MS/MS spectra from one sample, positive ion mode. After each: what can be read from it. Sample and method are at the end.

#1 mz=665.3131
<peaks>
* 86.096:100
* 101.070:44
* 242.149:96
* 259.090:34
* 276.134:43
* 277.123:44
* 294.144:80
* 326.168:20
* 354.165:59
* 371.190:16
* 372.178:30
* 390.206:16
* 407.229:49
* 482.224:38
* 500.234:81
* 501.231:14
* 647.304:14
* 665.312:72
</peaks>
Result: C30H45N6O11+; most likely C30H44N6O11 as [M+H]+. No structure assigned. Class: Carboxylic acids and derivatives. (p = 0.97).
Assigned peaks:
86.096 = C5H12N+
101.070 = C4H9N2O+
242.149 = C11H20N3O3+
276.134 = C14H18N3O3+
277.123 = C19H17O2+
294.144 = C14H20N3O4+
354.165 = C16H24N3O6+
371.190 = C15H31O10+
390.206 = C25H28NO3+
407.229 = C20H31N4O5+
482.224 = C21H32N5O8+
500.234 = C21H34N5O9+
647.304 = C30H43N6O10+ (H2O lost)
665.312 = C30H45N6O11+ precursor
Candidates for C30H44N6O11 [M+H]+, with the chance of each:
CC(C)CC(NC(=O)C(CCC(=O)O)NC(=O)C(N)CCC(=O)O)C(=O)NC(CCC(N)=O)C(=O)NC(Cc1ccccc1)C(=O)O (in silico): 0.22
none of these: 0.78

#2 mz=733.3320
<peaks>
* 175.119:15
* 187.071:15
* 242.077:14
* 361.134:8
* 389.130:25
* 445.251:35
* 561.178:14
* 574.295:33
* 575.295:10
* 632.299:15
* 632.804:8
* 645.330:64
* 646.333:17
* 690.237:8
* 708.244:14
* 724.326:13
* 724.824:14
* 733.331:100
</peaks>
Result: Not annotated.

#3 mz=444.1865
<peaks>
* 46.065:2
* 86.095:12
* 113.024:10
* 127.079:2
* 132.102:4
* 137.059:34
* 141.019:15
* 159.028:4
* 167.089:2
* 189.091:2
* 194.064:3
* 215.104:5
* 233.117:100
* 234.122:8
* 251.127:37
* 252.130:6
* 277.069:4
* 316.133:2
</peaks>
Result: C20H30NO10+; most likely C20H26O10 as [M+NH4]+. No structure assigned. Class: Organooxygen compounds. (p = 0.97).
Assigned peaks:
113.024 = C5H5O3+
137.059 = C8H9O2+
233.117 = C14H17O3+
251.127 = C14H19O4+
Candidates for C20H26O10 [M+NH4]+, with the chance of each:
delta-CEHC glucuronide, Cc1cc(OC2OC(C(=O)O)C(O)C(O)C2O)cc2c1OC(C)(CCC(=O)O)CC2: 0.19
none of these: 0.81

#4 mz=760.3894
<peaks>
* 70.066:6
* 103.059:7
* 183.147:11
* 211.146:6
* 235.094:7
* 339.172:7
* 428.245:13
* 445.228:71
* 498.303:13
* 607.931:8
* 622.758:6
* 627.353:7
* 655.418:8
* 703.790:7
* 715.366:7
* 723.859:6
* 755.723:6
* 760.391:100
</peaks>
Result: No annotation.

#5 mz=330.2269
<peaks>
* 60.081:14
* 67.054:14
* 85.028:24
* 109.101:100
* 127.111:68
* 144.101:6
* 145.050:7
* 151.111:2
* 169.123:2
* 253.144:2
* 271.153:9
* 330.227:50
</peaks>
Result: C17H32NO5+; most likely C17H31NO5 as [M+H]+. No structure assigned. (p = 0.90).
Assigned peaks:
60.081 = C3H10N+
67.054 = C5H7+
85.028 = C4H5O2+
109.101 = C8H13+
127.111 = C8H15O+
144.101 = C7H14NO2+
145.050 = C6H9O4+
271.153 = C14H23O5+ (C3H9N lost)
330.227 = C17H32NO5+ precursor

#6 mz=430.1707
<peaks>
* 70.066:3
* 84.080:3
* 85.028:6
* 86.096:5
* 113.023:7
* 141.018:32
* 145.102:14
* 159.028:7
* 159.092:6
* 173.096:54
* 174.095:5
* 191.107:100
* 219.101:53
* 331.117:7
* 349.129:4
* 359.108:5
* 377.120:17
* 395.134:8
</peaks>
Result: C19H28NO10+; most likely C19H24O10 as [M+NH4]+. No structure assigned. (p = 0.95).
Assigned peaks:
85.028 = C4H5O2+
113.023 = C5H5O3+
141.018 = C6H5O4+
145.102 = C11H13+
159.028 = C6H7O5+
173.096 = C12H13O+
191.107 = C12H15O2+
219.101 = C13H15O3+
331.117 = C18H19O6+ (CH9NO4 lost)
349.129 = C18H21O7+ (CH7NO3 lost)
395.134 = C19H23O9+ (H2O + NH3 lost)

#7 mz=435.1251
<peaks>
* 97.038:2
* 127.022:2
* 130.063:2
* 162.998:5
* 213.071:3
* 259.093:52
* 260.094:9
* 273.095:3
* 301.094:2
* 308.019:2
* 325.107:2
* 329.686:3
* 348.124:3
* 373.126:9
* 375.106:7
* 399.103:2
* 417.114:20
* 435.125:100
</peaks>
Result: C19H24NaO10+; most likely C19H24O10 as [M+Na]+. No structure assigned. This ion alone may not settle the call. (p = 0.92).
Assigned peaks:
259.093 = C13H16NaO4+
273.095 = C10H18NaO7+
373.126 = C18H22NaO7+ (CH2O3 lost)
375.106 = C19H19O8+ (H5NaO2 lost)
417.114 = C19H22NaO9+ (H2O lost)
435.125 = C19H24NaO10+ precursor

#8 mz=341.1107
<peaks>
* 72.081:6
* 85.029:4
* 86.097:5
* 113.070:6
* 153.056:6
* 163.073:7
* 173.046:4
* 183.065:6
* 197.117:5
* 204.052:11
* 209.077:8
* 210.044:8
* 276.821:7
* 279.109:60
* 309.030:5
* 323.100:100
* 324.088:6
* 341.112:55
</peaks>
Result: C16H18N2NaO5+; most likely C16H18N2O5 as [M+Na]+. No structure assigned. This ion alone may not settle the call. (p = 0.91).
Assigned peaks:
72.081 = C4H10N+
86.097 = C5H12N+
163.073 = C8H12NaO2+
183.065 = C9H11O4+
204.052 = C10H8N2O3+•
279.109 = C15H16N2NaO2+ (CH2O3 lost)
323.100 = C16H16N2NaO4+ (H2O lost)
341.112 = C16H18N2NaO5+ precursor

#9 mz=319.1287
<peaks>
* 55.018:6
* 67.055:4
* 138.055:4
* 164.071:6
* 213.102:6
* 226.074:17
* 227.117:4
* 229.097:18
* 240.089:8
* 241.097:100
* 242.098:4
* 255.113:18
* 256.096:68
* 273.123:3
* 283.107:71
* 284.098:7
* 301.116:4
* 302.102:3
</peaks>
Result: C16H19N2O5+; most likely C16H18N2O5 as [M+H]+. No structure assigned. (p = 0.98).
Assigned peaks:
55.018 = C3H3O+
138.055 = C7H8NO2+
164.071 = C9H10NO2+
213.102 = C13H13N2O+
226.074 = C13H10N2O2+•
229.097 = C13H13N2O2+ (C3H6O3 lost)
241.097 = C14H13N2O2+ (C2H6O3 lost)
255.113 = C15H15N2O2+ (CH2O2 + H2O lost)
256.096 = C15H14NO3+ (CH5NO2 lost)
283.107 = C16H15N2O3+ (2 H2O lost)
Candidates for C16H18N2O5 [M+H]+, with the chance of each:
C=CC1=C(C)C(=O)NC1(O)C=C1NC(=O)C(CCC(=O)O)=C1C: 0.19
C=CC1=C(C)C(=O)NC1=CC1(O)NC(=O)C(CCC(=O)O)=C1C: 0.08
C=CC1=C(C)C(O)(C=C2NC(=O)C(CCC(=O)O)=C2C)NC1=O: 0.06
none of these: 0.67

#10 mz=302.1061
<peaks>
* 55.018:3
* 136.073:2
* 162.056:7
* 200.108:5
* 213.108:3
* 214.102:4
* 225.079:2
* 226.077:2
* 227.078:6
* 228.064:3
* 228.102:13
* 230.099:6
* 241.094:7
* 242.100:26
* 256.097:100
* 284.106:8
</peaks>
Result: Unknown.

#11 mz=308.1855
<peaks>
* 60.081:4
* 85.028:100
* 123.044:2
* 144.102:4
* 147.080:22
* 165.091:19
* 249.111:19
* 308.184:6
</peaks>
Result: Ion formula C17H26NO4+; adduct and structure open. (p = 1.00).
Assigned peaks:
60.081 = C3H10N+
85.028 = C4H5O2+
147.080 = C10H11O+
165.091 = C10H13O2+
249.111 = C14H17O4+ (C3H9N lost)
308.184 = C17H26NO4+ precursor

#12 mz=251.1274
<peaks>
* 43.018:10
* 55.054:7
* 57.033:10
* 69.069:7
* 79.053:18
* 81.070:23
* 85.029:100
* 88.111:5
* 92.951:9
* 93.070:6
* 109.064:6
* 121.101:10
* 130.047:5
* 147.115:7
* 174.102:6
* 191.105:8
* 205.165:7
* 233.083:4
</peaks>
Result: Ion formula C14H19O4+; adduct and structure open. (p = 0.98).
Assigned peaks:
43.018 = C2H3O+
55.054 = C4H7+
57.033 = C3H5O+
81.070 = C6H9+
85.029 = C4H5O2+
93.070 = C7H9+
109.064 = C7H9O+
121.101 = C9H13+

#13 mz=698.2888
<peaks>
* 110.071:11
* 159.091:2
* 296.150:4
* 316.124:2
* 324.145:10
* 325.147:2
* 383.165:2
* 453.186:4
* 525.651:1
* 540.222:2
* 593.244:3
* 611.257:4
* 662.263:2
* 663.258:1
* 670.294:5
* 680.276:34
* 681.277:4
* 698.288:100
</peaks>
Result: C31H40N9O10+; most likely C31H39N9O10 as [M+H]+. No structure assigned. Class: Carboxylic acids and derivatives. (p = 0.90).
Assigned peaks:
110.071 = C5H8N3+
159.091 = C10H11N2+
383.165 = C14H27N2O10+
593.244 = C28H33N8O7+
611.257 = C28H35N8O8+ (C3H5NO2 lost)
670.294 = C30H40N9O9+ (CO lost)
680.276 = C31H38N9O9+ (H2O lost)
698.288 = C31H40N9O10+ precursor
Candidates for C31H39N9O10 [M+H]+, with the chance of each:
CC1NC(=O)C(CO)NC(=O)C(Cc2cnc[nH]2)NC(=O)C(Cc2c[nH]c3ccccc23)NC(=O)C(CCC(=O)O)NC(=O)C(CO)NC1=O (in silico): 0.05
CC1NC(=O)C(CO)NC(=O)C(CCC(=O)O)NC(=O)C(Cc2c[nH]c3ccccc23)NC(=O)C(Cc2cnc[nH]2)NC(=O)C(CO)NC1=O (in silico): 0.05
none of these: 0.90

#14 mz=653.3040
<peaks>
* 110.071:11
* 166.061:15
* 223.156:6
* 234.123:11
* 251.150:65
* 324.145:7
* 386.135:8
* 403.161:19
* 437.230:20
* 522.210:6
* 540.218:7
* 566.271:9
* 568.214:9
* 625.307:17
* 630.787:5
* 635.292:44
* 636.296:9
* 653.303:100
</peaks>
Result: C31H41N8O8+; most likely C31H40N8O8 as [M+H]+. No structure assigned. Class: Carboxylic acids and derivatives. (p = 0.99).
Assigned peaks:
110.071 = C5H8N3+
166.061 = C7H8N3O2+
223.156 = C11H19N4O+
234.123 = C12H16N3O2+
251.150 = C12H19N4O2+
437.230 = C23H29N6O3+
540.218 = C25H30N7O7+
566.271 = C28H36N7O6+ (C3H5NO2 lost)
568.214 = C26H30N7O8+ (C5H11N lost)
625.307 = C30H41N8O7+ (CO lost)
635.292 = C31H39N8O7+ (H2O lost)
653.303 = C31H41N8O8+ precursor
Candidates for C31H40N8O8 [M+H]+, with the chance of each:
CCC(C)C1NC(=O)C(Cc2cnc[nH]2)NC(=O)C(Cc2c[nH]c3ccccc23)NC(=O)C(CCC(=O)O)NC(=O)C(CO)NC1=O (in silico): 0.11
CC(C)CC1NC(=O)C(Cc2cnc[nH]2)NC(=O)C(Cc2c[nH]c3ccccc23)NC(=O)C(CCC(=O)O)NC(=O)C(CO)NC1=O (in silico): 0.05
none of these: 0.84

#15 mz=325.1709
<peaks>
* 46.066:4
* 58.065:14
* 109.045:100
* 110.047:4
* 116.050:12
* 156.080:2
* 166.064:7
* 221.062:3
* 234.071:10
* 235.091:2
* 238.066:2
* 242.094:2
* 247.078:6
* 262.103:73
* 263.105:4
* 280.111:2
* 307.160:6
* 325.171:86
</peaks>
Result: Citalopram, C20H21FN2O, [M+H]+, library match (level 2). SMILES C(CCN(C)C)C1(c2ccc(F)cc2)OCc2cc(C#N)ccc21. Belongs to Benzenoids > Benzene and substituted derivatives. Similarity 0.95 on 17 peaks.
Assigned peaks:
58.065 = C3H8N+ dimethyliminium
109.045 = C7H6F+ fluorobenzyl
235.091 = C17H12F+ (C3H10N2O lost)
238.066 = C15H9FNO+ (C5H13N lost)
262.103 = C18H13FN+ (C2H9NO lost)
307.160 = C20H20FN2+ (H2O lost)
325.171 = C20H22FN2O+ precursor

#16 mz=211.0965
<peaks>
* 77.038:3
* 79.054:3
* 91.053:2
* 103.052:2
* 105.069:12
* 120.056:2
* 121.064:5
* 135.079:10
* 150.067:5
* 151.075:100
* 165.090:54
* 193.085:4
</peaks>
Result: C11H15O4+; most likely C11H14O4 as [M+H]+. No structure assigned. Class: Phenylpropanoic acids. (p = 1.00).
Assigned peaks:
105.069 = C8H9+
121.064 = C8H9O+ (C3H6O3 lost)
135.079 = C9H11O+ (C2H4O3 lost)
151.075 = C9H11O2+ (C2H4O2 lost)
165.090 = C10H13O2+ (CH2O2 lost)
Candidates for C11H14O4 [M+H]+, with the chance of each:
3-(3,5-dimethoxyphenyl)propanoic acid, COc1cc(CCC(=O)O)cc(OC)c1: 0.26
COc1ccc(CCC(=O)O)cc1OC: 0.08
none of these: 0.66

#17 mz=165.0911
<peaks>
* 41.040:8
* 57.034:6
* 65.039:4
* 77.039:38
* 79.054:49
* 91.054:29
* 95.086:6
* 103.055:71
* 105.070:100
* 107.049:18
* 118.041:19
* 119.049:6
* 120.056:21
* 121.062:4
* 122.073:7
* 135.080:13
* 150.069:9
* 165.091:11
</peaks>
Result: Ion formula C10H13O2+; adduct and structure open. Possibly formed in the source. (p = 1.00).
Assigned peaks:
57.034 = C3H5O+
65.039 = C5H5+
77.039 = C6H5+ (C4H8O2 lost)
79.054 = C6H7+ (C4H6O2 lost)
91.054 = C7H7+ (C3H6O2 lost)
95.086 = C7H11+ (C3H2O2 lost)
103.055 = C8H7+ (C2H6O2 lost)
105.070 = C8H9+ (C2H4O2 lost)
107.049 = C7H7O+ (C3H6O lost)
118.041 = C8H6O+•
119.049 = C8H7O+ (C2H6O lost)
120.056 = C8H8O+•
135.080 = C9H11O+ (CH2O lost)
165.091 = C10H13O2+ precursor

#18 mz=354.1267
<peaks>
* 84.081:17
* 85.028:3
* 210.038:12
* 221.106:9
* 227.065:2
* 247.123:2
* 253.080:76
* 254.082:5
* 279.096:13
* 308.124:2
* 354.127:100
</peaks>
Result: C19H20N3O2S+; most likely C19H19N3O2S as [M+H]+. No structure assigned. Class: Benzothiazepines. (p = 0.98).
Assigned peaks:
84.081 = C5H10N+
210.038 = C13H8NS+
221.106 = C15H13N2+
253.080 = C15H13N2S+
279.096 = C17H15N2S+ (C2H5NO2 lost)
354.127 = C19H20N3O2S+ precursor
Candidates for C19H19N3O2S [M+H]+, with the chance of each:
O=C(O)CN1CCN(C2=Nc3ccccc3Sc3ccccc32)CC1 (in silico): 0.20
none of these: 0.80

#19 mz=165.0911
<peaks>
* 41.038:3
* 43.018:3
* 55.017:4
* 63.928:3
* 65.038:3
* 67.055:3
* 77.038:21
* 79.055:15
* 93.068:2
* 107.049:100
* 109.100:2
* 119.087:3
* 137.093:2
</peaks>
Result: Ion formula C10H13O2+; adduct and structure open. (p = 1.00).
Assigned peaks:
77.038 = C6H5+ (C4H8O2 lost)
79.055 = C6H7+ (C4H6O2 lost)
107.049 = C7H7O+ (C3H6O lost)

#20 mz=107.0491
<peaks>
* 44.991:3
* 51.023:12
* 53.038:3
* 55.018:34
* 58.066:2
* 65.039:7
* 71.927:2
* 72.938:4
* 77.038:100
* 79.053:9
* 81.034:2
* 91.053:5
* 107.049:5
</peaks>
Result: Ion formula C7H7O+; adduct and structure open. Possibly formed in the source. (p = 1.00).
Assigned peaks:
51.023 = C4H3+ (C3H4O lost)
55.018 = C3H3O+ (C4H4 lost)
65.039 = C5H5+ (C2H2O lost)
77.038 = C6H5+ (CH2O lost)
79.053 = C6H7+ (CO lost)
107.049 = C7H7O+ precursor

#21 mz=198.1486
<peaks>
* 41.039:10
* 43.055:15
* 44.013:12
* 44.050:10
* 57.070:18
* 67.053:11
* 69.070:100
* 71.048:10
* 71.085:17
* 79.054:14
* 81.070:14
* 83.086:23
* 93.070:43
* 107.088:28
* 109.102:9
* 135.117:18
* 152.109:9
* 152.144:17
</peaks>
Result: Ion formula C11H20NO2+; adduct and structure open. (p = 0.99).
Assigned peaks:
41.039 = C3H5+
44.013 = CH2NO+
44.050 = C2H6N+
57.070 = C4H9+
67.053 = C5H7+
69.070 = C5H9+
71.085 = C5H11+
79.054 = C6H7+
81.070 = C6H9+
83.086 = C6H11+
93.070 = C7H9+
135.117 = C10H15+ (CH5NO2 lost)
152.144 = C10H18N+ (CH2O2 lost)
Candidates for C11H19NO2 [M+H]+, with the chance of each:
azacyclododecane-2,12-dione, O=C1CCCCCCCCCC(=O)N1: 0.13
none of these: 0.87

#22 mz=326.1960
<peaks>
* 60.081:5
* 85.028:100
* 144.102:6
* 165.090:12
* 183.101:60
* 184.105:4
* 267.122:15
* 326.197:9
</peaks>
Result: [M+H]+ of CAR 10:3;O, C17H27NO5 (rule-based lipid annotation). Only the carbons, unsaturation and extra oxygens of the chain are known.
Assigned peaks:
60.081 = C3H10N+
85.028 = C4H5O2+
144.102 = C7H14NO2+
165.090 = C10H13O2+
183.101 = C10H15O3+
267.122 = C14H19O5+ (C3H9N lost)
326.197 = C17H28NO5+ precursor

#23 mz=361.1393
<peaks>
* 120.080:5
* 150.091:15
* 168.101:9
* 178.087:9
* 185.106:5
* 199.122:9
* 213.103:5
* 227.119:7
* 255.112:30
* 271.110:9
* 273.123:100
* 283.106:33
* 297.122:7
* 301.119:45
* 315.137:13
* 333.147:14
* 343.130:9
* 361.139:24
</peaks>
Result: C18H21N2O6+; most likely C18H20N2O6 as [M+H]+. No structure assigned. (p = 0.93).
Assigned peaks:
120.080 = C8H10N+
150.091 = C9H12NO+
168.101 = C9H14NO2+
178.087 = C10H12NO2+
199.122 = C13H15N2+
213.103 = C13H13N2O+
255.112 = C15H15N2O2+
273.123 = C15H17N2O3+ (C3H4O3 lost)
301.119 = C16H17N2O4+ (C2H4O2 lost)
361.139 = C18H21N2O6+ precursor
Candidates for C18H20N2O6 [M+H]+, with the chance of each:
CC1=C(CCC(=O)O)C(=Cc2[nH]c(C=O)c(C)c2CCC(=O)O)NC1=O (in silico): 0.09
Cc1c(-c2[nH]c(C=O)c(CCC(=O)O)c2C)[nH]c(C=O)c1CCC(=O)O (in silico): 0.03
Cc1c(C=O)[nH]c(-c2[nH]c(C=O)c(C)c2CCC(=O)O)c1CCC(=O)O (in silico): 0.03
none of these: 0.85

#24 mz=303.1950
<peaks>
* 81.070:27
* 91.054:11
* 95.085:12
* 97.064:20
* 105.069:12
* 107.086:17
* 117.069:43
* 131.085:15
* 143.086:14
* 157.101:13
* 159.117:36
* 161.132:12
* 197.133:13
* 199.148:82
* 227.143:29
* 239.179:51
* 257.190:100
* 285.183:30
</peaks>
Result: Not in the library, but it fragments like parthenolide (C=C1C(=O)OC2C1CCC(C)=CCCC1(C)OC21) offset by +54.0470 = +C4H6. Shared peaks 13, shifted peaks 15. Ion C19H27O3+, neutral C19H26O3. The formula is firmer than the structure.
Assigned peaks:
81.070 = C6H9+
91.054 = C7H7+
95.085 = C7H11+
105.069 = C8H9+
107.086 = C8H11+
117.069 = C9H9+
131.085 = C10H11+
143.086 = C11H11+
157.101 = C12H13+
159.117 = C12H15+
161.132 = C12H17+
197.133 = C15H17+
199.148 = C15H19+
227.143 = C16H19O+ (C3H8O2 lost)
239.179 = C18H23+ (CH2O2 + H2O lost)
257.190 = C18H25O+ (CH2O2 lost)

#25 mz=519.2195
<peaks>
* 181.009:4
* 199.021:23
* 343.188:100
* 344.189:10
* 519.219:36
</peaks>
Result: C25H36NaO10+; most likely C25H36O10 as [M+Na]+. No structure assigned. (p = 0.93).
Assigned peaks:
199.021 = C6H8NaO6+
343.188 = C19H28NaO4+
519.219 = C25H36NaO10+ precursor

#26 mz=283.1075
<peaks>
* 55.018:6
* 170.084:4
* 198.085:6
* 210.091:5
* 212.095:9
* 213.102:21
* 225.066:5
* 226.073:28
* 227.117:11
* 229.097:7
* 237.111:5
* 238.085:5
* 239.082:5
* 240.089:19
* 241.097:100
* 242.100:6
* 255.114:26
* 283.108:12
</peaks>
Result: Ion formula C16H15N2O3+; adduct and structure open. (p = 0.99).
Assigned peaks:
55.018 = C3H3O+
210.091 = C14H12NO+ (C2H3NO2 lost)
213.102 = C13H13N2O+ (C3H2O2 lost)
225.066 = C13H9N2O2+ (C3H6O lost)
226.073 = C13H10N2O2+•
227.117 = C14H15N2O+ (C2O2 lost)
229.097 = C13H13N2O2+ (C3H2O lost)
239.082 = C14H11N2O2+ (C2H4O lost)
240.089 = C14H12N2O2+•
241.097 = C14H13N2O2+ (C2H2O lost)
283.108 = C16H15N2O3+ precursor

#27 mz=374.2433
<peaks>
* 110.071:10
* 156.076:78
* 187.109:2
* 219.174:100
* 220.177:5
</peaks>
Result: C21H32N3O3+; most likely C21H31N3O3 as [M+H]+. No structure assigned. Class: Carboxylic acids and derivatives. (p = 0.97).
Assigned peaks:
110.071 = C5H8N3+
156.076 = C6H10N3O2+
219.174 = C15H23O+
Candidates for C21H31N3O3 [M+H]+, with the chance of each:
CC(C)(C)c1cc(CNC(Cc2cnc[nH]2)C(=O)O)cc(C(C)(C)C)c1O (in silico): 0.20
none of these: 0.80

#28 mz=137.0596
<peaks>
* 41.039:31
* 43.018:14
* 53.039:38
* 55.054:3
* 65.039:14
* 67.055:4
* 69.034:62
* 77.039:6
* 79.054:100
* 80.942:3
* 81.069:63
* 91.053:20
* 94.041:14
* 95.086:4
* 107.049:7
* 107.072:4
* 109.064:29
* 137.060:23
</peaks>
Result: Ion formula C8H9O2+; adduct and structure open. (p = 1.00).
Assigned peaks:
41.039 = C3H5+ (C5H4O2 lost)
43.018 = C2H3O+ (C6H6O lost)
53.039 = C4H5+ (C4H4O2 lost)
65.039 = C5H5+ (C3H4O2 lost)
69.034 = C4H5O+ (C4H4O lost)
77.039 = C6H5+ (C2H4O2 lost)
79.054 = C6H7+ (C2H2O2 lost)
81.069 = C6H9+ (C2O2 lost)
91.053 = C7H7+ (CH2O2 lost)
94.041 = C6H6O+•
107.049 = C7H7O+ (CH2O lost)
137.060 = C8H9O2+ precursor

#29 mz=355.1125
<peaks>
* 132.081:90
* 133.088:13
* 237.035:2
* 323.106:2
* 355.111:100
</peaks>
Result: Unknown.

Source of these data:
Organism: Homo sapiens
Instrument: 6545 Q-TOF LC/MS
Study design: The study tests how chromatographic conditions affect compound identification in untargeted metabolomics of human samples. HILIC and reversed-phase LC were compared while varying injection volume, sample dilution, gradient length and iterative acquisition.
This injection: dose: 20 uL injection
Dataset: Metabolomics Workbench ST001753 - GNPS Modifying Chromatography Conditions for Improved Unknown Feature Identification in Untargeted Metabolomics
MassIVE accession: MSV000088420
